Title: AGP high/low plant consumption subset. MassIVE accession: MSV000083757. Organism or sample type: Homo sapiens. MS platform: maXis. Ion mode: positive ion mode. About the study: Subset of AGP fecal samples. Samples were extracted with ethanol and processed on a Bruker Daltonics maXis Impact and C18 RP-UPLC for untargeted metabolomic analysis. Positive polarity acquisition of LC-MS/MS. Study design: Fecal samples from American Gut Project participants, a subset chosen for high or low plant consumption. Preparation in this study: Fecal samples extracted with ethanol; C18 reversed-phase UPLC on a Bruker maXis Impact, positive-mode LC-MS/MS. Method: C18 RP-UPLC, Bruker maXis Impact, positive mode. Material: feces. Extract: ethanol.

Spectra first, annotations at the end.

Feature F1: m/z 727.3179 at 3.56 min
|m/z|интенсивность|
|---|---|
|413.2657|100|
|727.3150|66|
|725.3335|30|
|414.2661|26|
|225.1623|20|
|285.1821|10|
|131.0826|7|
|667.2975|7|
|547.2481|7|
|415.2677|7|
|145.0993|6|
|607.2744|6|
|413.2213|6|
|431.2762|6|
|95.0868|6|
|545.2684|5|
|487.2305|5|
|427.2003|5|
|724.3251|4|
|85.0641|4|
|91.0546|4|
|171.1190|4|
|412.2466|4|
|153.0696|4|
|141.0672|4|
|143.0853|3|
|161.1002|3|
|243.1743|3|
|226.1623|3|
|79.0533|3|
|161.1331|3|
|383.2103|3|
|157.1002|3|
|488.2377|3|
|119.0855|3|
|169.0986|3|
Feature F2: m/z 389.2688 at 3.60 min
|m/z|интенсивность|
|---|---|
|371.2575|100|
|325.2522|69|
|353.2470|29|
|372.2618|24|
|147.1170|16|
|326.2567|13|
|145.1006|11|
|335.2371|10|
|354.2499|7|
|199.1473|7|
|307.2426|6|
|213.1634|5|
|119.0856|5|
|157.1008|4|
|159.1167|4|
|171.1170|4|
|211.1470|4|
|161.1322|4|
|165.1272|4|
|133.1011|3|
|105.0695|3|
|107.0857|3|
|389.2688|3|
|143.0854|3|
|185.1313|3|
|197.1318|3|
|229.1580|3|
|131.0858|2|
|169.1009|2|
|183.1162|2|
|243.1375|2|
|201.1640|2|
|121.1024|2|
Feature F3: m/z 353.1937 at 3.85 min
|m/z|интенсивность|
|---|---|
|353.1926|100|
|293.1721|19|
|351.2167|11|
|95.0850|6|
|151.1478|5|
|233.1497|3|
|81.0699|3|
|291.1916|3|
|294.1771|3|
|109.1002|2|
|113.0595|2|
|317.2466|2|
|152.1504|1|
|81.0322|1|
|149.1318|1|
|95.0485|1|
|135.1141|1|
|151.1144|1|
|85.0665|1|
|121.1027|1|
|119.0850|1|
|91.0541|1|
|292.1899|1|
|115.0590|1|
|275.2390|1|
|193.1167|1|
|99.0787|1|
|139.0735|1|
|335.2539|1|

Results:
F1 (727.3179): No annotation.
F2 (389.2688): The ion is C24H37O4+. Class: Steroids and steroid derivatives.
Fragment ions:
- 389.2688 = C24H37O4+ (precursor)
- 371.2575 = C24H35O3+
- 353.2470 = C24H33O2+
- 335.2371 = C24H31O+
- 325.2522 = C23H33O+
- 307.2426 = C23H31+
- 213.1634 = C16H21+
- 199.1473 = C15H19+
- 159.1167 = C12H15+
- 157.1008 = C12H13+
- 147.1170 = C11H15+
- 145.1006 = C11H13+
- 119.0856 = C9H11+
F3 (353.1937): Likely formula C17H30O6 ([M+Na]+, ion C17H30NaO6+).
Fragment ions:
- 353.1926 = C17H30NaO6+ (precursor)
- 293.1721 = C15H26NaO4+
- 291.1916 = C16H28NaO3+
- 233.1497 = C13H22NaO2+
- 151.1478 = C11H19+
- 113.0595 = C6H9O2+
- 109.1002 = C8H13+
- 95.0850 = C7H11+
- 81.0699 = C6H9+
Candidates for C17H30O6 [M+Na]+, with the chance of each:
- 11% (3,7-diacetyloxy-2,8-dimethylnonan-5-yl) acetate, CC(=O)OC(CC(OC(C)=O)C(C)C)CC(OC(C)=O)C(C)C
- 11% 2,2-bis(acetyloxymethyl)nonyl acetate, CCCCCCCC(COC(C)=O)(COC(C)=O)COC(C)=O
- 78% something else
